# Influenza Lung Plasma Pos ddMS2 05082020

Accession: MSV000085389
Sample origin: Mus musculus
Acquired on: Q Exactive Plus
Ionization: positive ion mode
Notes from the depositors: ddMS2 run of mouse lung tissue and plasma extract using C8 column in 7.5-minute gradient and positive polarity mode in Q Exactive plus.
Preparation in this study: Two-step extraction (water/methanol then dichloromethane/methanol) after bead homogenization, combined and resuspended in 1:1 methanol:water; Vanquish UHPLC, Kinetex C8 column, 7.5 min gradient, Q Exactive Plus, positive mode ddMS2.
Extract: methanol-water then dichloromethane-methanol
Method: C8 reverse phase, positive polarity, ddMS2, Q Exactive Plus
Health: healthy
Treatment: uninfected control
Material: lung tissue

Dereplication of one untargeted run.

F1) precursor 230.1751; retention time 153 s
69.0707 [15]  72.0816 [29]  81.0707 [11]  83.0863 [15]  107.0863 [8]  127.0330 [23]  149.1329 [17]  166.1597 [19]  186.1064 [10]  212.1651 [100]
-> Likely formula C12H23NO3 ([M+H]+, ion C12H24NO3+). Class: Fatty Acyls.
Assigned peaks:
69.0707 C5H9+
72.0816 C4H10N+
81.0707 C6H9+
83.0863 C6H11+
107.0863 C8H11+
149.1329 C11H17+ (CH7NO3 lost)
166.1597 C11H20N+ (CH2O2 + H2O lost)
212.1651 C12H22NO2+ (H2O lost)
Chance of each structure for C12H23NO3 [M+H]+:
12-amino-12-oxododecanoic acid, NC(=O)CCCCCCCCCCC(=O)O (in silico), p=0.21
none of these, p=0.79

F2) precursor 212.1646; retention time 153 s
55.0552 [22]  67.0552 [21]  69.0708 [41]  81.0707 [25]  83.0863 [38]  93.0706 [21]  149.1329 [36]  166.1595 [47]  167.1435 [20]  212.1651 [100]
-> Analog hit: Dodecanedioic acid | O=C(O)CCCCCCCCCCC(=O)O | [M+H-H2O]+ | delta -0.9840 | +HN -O. Ion formula C12H22NO2+. The link is tentative. May be an in-source fragment of F1.
Assigned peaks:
55.0552 C4H7+
67.0552 C5H7+
69.0708 C5H9+
81.0707 C6H9+
83.0863 C6H11+
93.0706 C7H9+
149.1329 C11H17+ (CH5NO2 lost)
166.1595 C11H20N+ (CH2O2 lost)
167.1435 C11H19O+ (CH3NO lost)
212.1651 C12H22NO2+ precursor

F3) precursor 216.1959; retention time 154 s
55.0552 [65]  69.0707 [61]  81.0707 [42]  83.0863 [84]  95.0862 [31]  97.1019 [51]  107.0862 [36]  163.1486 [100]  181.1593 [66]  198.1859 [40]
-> Composition C12H26NO2+; not identified further. Class: Fatty Acyls.
Assigned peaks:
55.0552 C4H7+
69.0707 C5H9+
81.0707 C6H9+
83.0863 C6H11+
95.0862 C7H11+
97.1019 C7H13+
107.0862 C8H11+
163.1486 C12H19+ (2 H2O + NH3 lost)
181.1593 C12H21O+ (H2O + NH3 lost)
198.1859 C12H24NO+ (H2O lost)

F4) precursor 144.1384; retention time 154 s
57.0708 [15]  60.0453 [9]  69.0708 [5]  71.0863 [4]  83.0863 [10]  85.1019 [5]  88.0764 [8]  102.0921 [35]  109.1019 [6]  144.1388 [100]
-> Composition C8H18NO+; not identified further.
Assigned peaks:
57.0708 C4H9+ (C4H9NO lost)
60.0453 C2H6NO+ (C6H12 lost)
69.0708 C5H9+ (C3H9NO lost)
71.0863 C5H11+ (C3H7NO lost)
83.0863 C6H11+ (C2H7NO lost)
85.1019 C6H13+ (C2H5NO lost)
88.0764 C4H10NO+ (C4H8 lost)
102.0921 C5H12NO+ (C3H6 lost)
109.1019 C8H13+ (H2O + NH3 lost)
144.1388 C8H18NO+ precursor

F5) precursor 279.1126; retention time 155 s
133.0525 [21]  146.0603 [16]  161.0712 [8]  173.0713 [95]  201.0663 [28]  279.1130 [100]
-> Likely formula C17H14N2O2 ([M+H]+, ion C17H15N2O2+).
Assigned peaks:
133.0525 C8H7NO+•
146.0603 C9H8NO+
161.0712 C9H9N2O+
173.0713 C10H9N2O+
201.0663 C11H9N2O2+ (C6H6 lost)
279.1130 C17H15N2O2+ precursor
Chance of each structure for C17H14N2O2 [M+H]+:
3-benzyl-5-(4-hydroxyphenyl)-1H-pyrazin-2-one, O=c1[nH]cc(-c2ccc(O)cc2)nc1Cc1ccccc1, p=0.15
none of these, p=0.85

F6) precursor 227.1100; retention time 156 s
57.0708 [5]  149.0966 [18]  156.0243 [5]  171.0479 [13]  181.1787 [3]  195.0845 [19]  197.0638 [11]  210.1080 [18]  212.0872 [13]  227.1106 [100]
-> Likely formula C12H18O2S ([M+H]+, ion C12H19O2S+). Class: Benzene and substituted derivatives.
Assigned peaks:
57.0708 C4H9+
149.0966 C10H13O+ (C2H6OS lost)
156.0243 C7H8O2S+•
171.0479 C8H11O2S+ (C4H8 lost)
195.0845 C11H15OS+ (CH4O lost)
197.0638 C10H13O2S+ (C2H6 lost)
210.1080 C12H18OS+•
212.0872 C11H16O2S+•
227.1106 C12H19O2S+ precursor

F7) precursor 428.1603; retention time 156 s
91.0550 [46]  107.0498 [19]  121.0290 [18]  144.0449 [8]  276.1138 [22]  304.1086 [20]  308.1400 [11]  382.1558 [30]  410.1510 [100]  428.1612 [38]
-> Likely formula C25H21N3O4 ([M+H]+, ion C25H22N3O4+).
Assigned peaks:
91.0550 C7H7+
107.0498 C7H7O+
121.0290 C7H5O2+
144.0449 C9H6NO+
276.1138 C17H14N3O+
304.1086 C18H14N3O2+
308.1400 C18H18N3O2+
382.1558 C24H20N3O2+ (CH2O2 lost)
410.1510 C25H20N3O3+ (H2O lost)
428.1612 C25H22N3O4+ precursor
Chance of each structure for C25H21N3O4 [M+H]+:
O=C(Nc1ncc(-c2ccc(O)cc2)nc1Cc1ccccc1)C(O)c1ccc(O)cc1 (in silico), p=0.12
none of these, p=0.88

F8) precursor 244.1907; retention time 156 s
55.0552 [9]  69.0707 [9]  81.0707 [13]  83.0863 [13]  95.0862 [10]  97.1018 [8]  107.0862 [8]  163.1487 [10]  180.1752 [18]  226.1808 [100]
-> Likely formula C13H25NO3 ([M+H]+, ion C13H26NO3+). Class: Fatty Acyls.
Assigned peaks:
55.0552 C4H7+
69.0707 C5H9+
81.0707 C6H9+
83.0863 C6H11+
95.0862 C7H11+
97.1018 C7H13+
107.0862 C8H11+
163.1487 C12H19+ (CH7NO3 lost)
180.1752 C12H22N+ (CH2O2 + H2O lost)
226.1808 C13H24NO2+ (H2O lost)
Chance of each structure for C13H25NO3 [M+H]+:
13-amino-13-oxotridecanoic acid, NC(=O)CCCCCCCCCCCC(=O)O (in silico), p=0.21
none of these, p=0.79

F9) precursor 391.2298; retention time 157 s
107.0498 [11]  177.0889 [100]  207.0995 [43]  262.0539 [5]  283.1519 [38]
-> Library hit: Hexa(methoxymethyl)melamine; C15H30N6O6; [M+H]+; O(C)CN(COC)c1nc(N(COC)COC)nc(N(COC)COC)n1. Belongs to Organic nitrogen compounds > Organonitrogen compounds.

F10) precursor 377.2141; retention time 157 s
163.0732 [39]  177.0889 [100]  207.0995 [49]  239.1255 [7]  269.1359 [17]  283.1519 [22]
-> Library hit: COCN(CO)c1nc(N(COC)COC)nc(N(COC)COC)n1; C14H28N6O6; [M+H]+.
Assigned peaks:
239.1255 C8H19N2O6+
283.1519 C11H19N6O3+ (C3H10O3 lost)

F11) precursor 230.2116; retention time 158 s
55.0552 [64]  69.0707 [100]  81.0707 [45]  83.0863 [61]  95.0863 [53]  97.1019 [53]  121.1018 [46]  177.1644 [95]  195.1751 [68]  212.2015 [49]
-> Likely formula C13H27NO2 ([M+H]+, ion C13H28NO2+).
Assigned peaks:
55.0552 C4H7+
69.0707 C5H9+
81.0707 C6H9+
83.0863 C6H11+
95.0863 C7H11+
97.1019 C7H13+
121.1018 C9H13+
177.1644 C13H21+ (2 H2O + NH3 lost)
195.1751 C13H23O+ (H2O + NH3 lost)
212.2015 C13H26NO+ (H2O lost)
Chance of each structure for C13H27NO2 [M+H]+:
NC(=O)CCCCCCCCCCCCO (in silico), p=0.07
13-amino-tridecanoic acid, NCCCCCCCCCCCCC(=O)O, p=0.05
12-aminotridecanoic acid, CC(N)CCCCCCCCCCC(=O)O, p=0.05
none of these, p=0.83

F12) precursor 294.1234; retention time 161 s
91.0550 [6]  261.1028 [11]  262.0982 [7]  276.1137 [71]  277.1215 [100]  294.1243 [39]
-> Likely formula C17H15N3O2 ([M+H]+, ion C17H16N3O2+).
Assigned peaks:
91.0550 C7H7+
262.0982 C16H12N3O+ (CH4O lost)
276.1137 C17H14N3O+ (H2O lost)
277.1215 C17H15N3O+•
294.1243 C17H16N3O2+ precursor
Chance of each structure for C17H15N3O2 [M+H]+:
4-(6-benzyl-4-hydroxy-5-iminopyrazin-2-yl)phenol, N=c1c(Cc2ccccc2)nc(-c2ccc(O)cc2)cn1O, p=0.27
none of these, p=0.73

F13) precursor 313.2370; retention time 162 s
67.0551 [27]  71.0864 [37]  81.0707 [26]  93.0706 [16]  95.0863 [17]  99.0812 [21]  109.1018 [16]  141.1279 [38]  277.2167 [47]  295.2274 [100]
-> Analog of FA 18:3;O; mass difference +18.0106, +H2O. That gives C18H33O4+. The formula is firmer than the structure.
Assigned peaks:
67.0551 C5H7+
71.0864 C5H11+
81.0707 C6H9+
93.0706 C7H9+
95.0863 C7H11+
99.0812 C6H11O+
109.1018 C8H13+
141.1279 C9H17O+
277.2167 C18H29O2+ (2 H2O lost)
295.2274 C18H31O3+ (H2O lost)

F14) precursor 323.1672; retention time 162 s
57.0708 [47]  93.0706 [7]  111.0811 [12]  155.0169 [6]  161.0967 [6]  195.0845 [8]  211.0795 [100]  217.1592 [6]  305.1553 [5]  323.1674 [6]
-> Tentative composition C18H27O3S+.
Assigned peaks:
57.0708 C4H9+
93.0706 C7H9+
111.0811 C7H11O+
155.0169 C7H7O2S+
161.0967 C11H13O+
195.0845 C11H15OS+
211.0795 C11H15O2S+
217.1592 C15H21O+
323.1674 C18H27O3S+ precursor

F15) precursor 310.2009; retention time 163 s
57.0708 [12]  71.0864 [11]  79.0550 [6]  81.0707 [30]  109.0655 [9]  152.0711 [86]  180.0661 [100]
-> Composition C17H28NO4+; not identified further.
Assigned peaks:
57.0708 C4H9+
71.0864 C5H11+
79.0550 C6H7+
81.0707 C6H9+
109.0655 C7H9O+
152.0711 C8H10NO2+
180.0661 C9H10NO3+

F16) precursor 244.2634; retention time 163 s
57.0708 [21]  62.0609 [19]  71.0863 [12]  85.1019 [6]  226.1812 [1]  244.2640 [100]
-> Composition C15H34NO+; not identified further.
Assigned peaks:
57.0708 C4H9+
62.0609 C2H8NO+
71.0863 C5H11+
85.1019 C6H13+
244.2640 C15H34NO+ precursor

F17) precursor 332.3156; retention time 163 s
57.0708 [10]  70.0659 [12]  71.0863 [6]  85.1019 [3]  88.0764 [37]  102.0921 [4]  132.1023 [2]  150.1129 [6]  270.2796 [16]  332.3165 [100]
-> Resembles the [M+H]+ spectrum of Lauryldiethanolamine (CCCCCCCCCCCCN(CCO)CCO, m/z 274.2741); the precursor differs by +C3H6O. Likely C19H41NO3, observed as [M+H]+. The formula is firmer than the structure.
Assigned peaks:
57.0708 C4H9+
70.0659 C4H8N+
71.0863 C5H11+
85.1019 C6H13+
88.0764 C4H10NO+
102.0921 C5H12NO+
132.1023 C6H14NO2+
270.2796 C17H36NO+ (C2H6O2 lost)
332.3165 C19H42NO3+ precursor

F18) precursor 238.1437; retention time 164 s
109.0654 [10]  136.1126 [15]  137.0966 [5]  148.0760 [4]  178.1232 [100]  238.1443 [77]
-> Likely formula C13H19NO3 ([M+H]+, ion C13H20NO3+). Class: Azoles.
Assigned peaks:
109.0654 C7H9O+
136.1126 C9H14N+
137.0966 C9H13O+
148.0760 C9H10NO+ (C4H10O2 lost)
178.1232 C11H16NO+ (C2H4O2 lost)
238.1443 C13H20NO3+ precursor

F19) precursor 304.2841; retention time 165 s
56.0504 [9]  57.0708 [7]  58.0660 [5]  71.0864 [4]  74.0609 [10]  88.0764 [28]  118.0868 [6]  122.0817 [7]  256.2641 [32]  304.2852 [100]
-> Composition C17H38NO3+; not identified further. Class: Organonitrogen compounds.
Assigned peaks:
56.0504 C3H6N+
57.0708 C4H9+
58.0660 C3H8N+
71.0864 C5H11+
74.0609 C3H8NO+
88.0764 C4H10NO+
118.0868 C5H12NO2+
122.0817 C4H12NO3+
256.2641 C16H34NO+ (CH4O2 lost)
304.2852 C17H38NO3+ precursor

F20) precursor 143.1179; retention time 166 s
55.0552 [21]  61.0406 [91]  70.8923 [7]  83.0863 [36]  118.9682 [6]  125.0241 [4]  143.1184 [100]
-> Composition C7H15N2O+; not identified further. May be an in-source fragment.
Assigned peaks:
55.0552 C4H7+ (C3H8N2O lost)
83.0863 C6H11+ (CH4N2O lost)
143.1184 C7H15N2O+ precursor

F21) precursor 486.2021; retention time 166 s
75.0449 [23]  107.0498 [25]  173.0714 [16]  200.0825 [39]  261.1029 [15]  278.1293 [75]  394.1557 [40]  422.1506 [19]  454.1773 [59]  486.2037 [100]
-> Likely formula C28H27N3O5 ([M+H]+, ion C28H28N3O5+). Class: Benzene and substituted derivatives.
Assigned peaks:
75.0449 C3H7O2+
107.0498 C7H7O+
173.0714 C10H9N2O+
200.0825 C11H10N3O+
261.1029 C17H13N2O+
278.1293 C17H16N3O+
394.1557 C25H20N3O2+ (C3H8O3 lost)
422.1506 C26H20N3O3+ (C2H8O2 lost)
454.1773 C27H24N3O4+ (CH4O lost)
486.2037 C28H28N3O5+ precursor

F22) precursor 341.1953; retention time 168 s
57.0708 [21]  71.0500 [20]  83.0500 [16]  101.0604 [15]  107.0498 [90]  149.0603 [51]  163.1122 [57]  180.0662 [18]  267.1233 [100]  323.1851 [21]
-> Composition C18H29O6+; not identified further.
Assigned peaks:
57.0708 C4H9+
71.0500 C4H7O+
83.0500 C5H7O+
101.0604 C5H9O2+
107.0498 C7H7O+
149.0603 C9H9O2+
163.1122 C11H15O+
267.1233 C14H19O5+ (C4H10O lost)

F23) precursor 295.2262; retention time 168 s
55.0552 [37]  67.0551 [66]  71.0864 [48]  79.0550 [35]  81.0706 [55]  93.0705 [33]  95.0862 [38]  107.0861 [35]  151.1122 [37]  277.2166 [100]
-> Composition C18H31O3+; not identified further.
Assigned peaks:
55.0552 C4H7+
67.0551 C5H7+
71.0864 C5H11+
79.0550 C6H7+
81.0706 C6H9+
93.0705 C7H9+
95.0862 C7H11+
107.0861 C8H11+
151.1122 C10H15O+
277.2166 C18H29O2+ (H2O lost)

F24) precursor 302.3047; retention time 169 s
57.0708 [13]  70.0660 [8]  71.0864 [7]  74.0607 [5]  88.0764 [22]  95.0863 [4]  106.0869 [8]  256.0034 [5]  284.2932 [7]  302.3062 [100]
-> Composition C18H40NO2+; not identified further.
Assigned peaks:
57.0708 C4H9+
71.0864 C5H11+
95.0863 C7H11+
302.3062 C18H40NO2+ precursor

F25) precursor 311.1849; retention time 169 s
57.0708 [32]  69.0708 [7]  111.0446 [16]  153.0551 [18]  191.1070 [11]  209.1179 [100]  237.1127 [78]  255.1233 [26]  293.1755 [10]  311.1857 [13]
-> Composition C17H27O5+; not identified further.
Assigned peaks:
57.0708 C4H9+
69.0708 C5H9+
111.0446 C6H7O2+
153.0551 C8H9O3+
191.1070 C12H15O2+
209.1179 C12H17O3+
237.1127 C13H17O4+ (C4H10O lost)
255.1233 C13H19O5+ (C4H8 lost)
293.1755 C17H25O4+ (H2O lost)
311.1857 C17H27O5+ precursor

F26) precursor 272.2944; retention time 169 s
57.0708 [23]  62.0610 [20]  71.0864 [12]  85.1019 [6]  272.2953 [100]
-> Likely formula C17H37NO ([M+H]+, ion C17H38NO+).
Assigned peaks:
57.0708 C4H9+
62.0610 C2H8NO+
71.0864 C5H11+
85.1019 C6H13+
272.2953 C17H38NO+ precursor
Chance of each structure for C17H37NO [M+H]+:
CCCCCCCCCCCCCC(C)NCCO (in silico), p=0.12
2-pentadecoxyethanamine, CCCCCCCCCCCCCCCOCCN, p=0.10
none of these, p=0.78

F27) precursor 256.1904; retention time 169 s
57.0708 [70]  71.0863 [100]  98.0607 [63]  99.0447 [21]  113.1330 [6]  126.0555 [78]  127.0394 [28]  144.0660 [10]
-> Composition C14H26NO3+; not identified further.
Assigned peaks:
57.0708 C4H9+
71.0863 C5H11+
98.0607 C5H8NO+
99.0447 C5H7O2+
113.1330 C8H17+
126.0555 C6H8NO2+
127.0394 C6H7O3+
144.0660 C6H10NO3+

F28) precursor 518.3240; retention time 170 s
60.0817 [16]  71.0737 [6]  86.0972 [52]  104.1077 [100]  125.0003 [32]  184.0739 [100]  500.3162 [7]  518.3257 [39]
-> Lipid: LPC 18:3 (C26H48NO7P, [M+H]+).
Assigned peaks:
60.0817 C3H10N+
86.0972 C5H12N+
104.1077 C5H14NO+
125.0003 C2H6O4P+
184.0739 C5H15NO4P+
500.3162 C26H47NO6P+ (H2O lost)
518.3257 C26H49NO7P+ precursor

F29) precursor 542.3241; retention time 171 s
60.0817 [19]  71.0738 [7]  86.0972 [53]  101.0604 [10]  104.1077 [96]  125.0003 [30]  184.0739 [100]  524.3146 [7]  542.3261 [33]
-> Composition C26H50NNaO7P+; not identified further. Another ion of the same compound would help confirm this.
Assigned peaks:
60.0817 C3H10N+
86.0972 C5H12N+
101.0604 C5H9O2+
104.1077 C5H14NO+
524.3146 C26H48NNaO6P+ (H2O lost)
542.3261 C26H50NNaO7P+ precursor

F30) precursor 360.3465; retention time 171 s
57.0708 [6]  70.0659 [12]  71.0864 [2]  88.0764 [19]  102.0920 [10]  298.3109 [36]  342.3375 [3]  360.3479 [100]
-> Likely formula C21H45NO3 ([M+H]+, ion C21H46NO3+). Class: Organonitrogen compounds.
Assigned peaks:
57.0708 C4H9+
70.0659 C4H8N+
71.0864 C5H11+
88.0764 C4H10NO+
102.0920 C5H12NO+
298.3109 C19H40NO+ (C2H6O2 lost)
342.3375 C21H44NO2+ (H2O lost)
360.3479 C21H46NO3+ precursor
Chance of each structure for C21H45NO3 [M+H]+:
CCCCCCCCCCCCCCCN(CCO)CCOCCO (in silico), p=0.22
none of these, p=0.78

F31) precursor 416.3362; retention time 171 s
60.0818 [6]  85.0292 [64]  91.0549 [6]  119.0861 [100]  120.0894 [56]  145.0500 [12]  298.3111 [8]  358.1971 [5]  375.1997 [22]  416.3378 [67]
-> Fragments are those of a acylcarnitine. Mass fits CAR 16:0;O, C23H45NO5, as [M+H]+.
Assigned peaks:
60.0818 C3H10N+
85.0292 C4H5O2+
91.0549 C7H7+
119.0861 C9H11+
145.0500 C6H9O4+
298.3111 C19H40NO+
416.3378 C23H46NO5+ precursor

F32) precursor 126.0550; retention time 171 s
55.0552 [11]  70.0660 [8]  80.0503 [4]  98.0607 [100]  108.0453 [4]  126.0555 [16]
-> Composition C6H8NO2+; not identified further.
Assigned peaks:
55.0552 C4H7+ (C2HNO2 lost)
70.0660 C4H8N+ (C2O2 lost)
80.0503 C5H6N+ (CH2O2 lost)
98.0607 C5H8NO+ (CO lost)
108.0453 C6H6NO+ (H2O lost)
126.0555 C6H8NO2+ precursor

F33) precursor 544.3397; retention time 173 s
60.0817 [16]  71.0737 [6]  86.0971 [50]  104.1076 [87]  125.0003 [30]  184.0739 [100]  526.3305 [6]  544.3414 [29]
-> Composition C26H52NNaO7P+; not identified further. Class: Glycerophospholipids. Another ion of the same compound would help confirm this.
Assigned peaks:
60.0817 C3H10N+
86.0971 C5H12N+
104.1076 C5H14NO+
526.3305 C26H50NNaO6P+ (H2O lost)
544.3414 C26H52NNaO7P+ precursor

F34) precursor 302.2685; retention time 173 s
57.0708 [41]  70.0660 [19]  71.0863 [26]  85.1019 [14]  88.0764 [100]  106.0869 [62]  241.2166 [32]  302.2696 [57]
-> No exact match. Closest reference: Lauryl diethanolamide, CCCCCCCCCCCC(=O)N(CCO)CCO ([M+H]+ 288.2533), shifted by +14.0157 (+CH2). Likely C17H35NO3, observed as [M+H]+. Suggests one more CH2 (methylated form or homolog). The scaffold is a hypothesis.
Assigned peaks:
57.0708 C4H9+
70.0660 C4H8N+
71.0863 C5H11+
85.1019 C6H13+
88.0764 C4H10NO+
106.0869 C4H12NO2+
241.2166 C15H29O2+ (C2H7NO lost)
302.2696 C17H36NO3+ precursor

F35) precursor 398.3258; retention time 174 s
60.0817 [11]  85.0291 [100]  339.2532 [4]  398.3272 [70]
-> Composition C23H44NO4+; not identified further. Class: Fatty Acyls.
Assigned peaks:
60.0817 C3H10N+
85.0291 C4H5O2+
398.3272 C23H44NO4+ precursor

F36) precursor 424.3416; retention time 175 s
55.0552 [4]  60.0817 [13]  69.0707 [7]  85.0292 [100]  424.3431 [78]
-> Composition C25H46NO4+; not identified further. Class: Fatty Acyls.
Assigned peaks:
55.0552 C4H7+
60.0817 C3H10N+
69.0707 C5H9+
85.0292 C4H5O2+
424.3431 C25H46NO4+ precursor

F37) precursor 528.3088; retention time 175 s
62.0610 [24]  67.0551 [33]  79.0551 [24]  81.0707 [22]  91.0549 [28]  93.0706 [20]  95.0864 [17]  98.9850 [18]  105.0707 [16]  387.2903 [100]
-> Composition C27H47NO7P+; not identified further. Class: Glycerophospholipids.
Assigned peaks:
62.0610 C2H8NO+
67.0551 C5H7+
79.0551 C6H7+
81.0707 C6H9+
91.0549 C7H7+
93.0706 C7H9+
95.0864 C7H11+
98.9850 H4O4P+
105.0707 C8H9+
387.2903 C25H39O3+

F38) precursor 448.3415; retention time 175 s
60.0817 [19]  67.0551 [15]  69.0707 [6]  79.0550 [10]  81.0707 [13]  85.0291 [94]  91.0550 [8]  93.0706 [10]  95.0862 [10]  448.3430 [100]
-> CAR 20:4, C27H45NO4, [M+H]+ (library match). Double-bond position and branching are not determined. Class: acylcarnitine.
Assigned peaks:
60.0817 C3H10N+
67.0551 C5H7+
69.0707 C5H9+
79.0550 C6H7+
81.0707 C6H9+
85.0291 C4H5O2+
91.0550 C7H7+
93.0706 C7H9+
95.0862 C7H11+
448.3430 C27H46NO4+ precursor
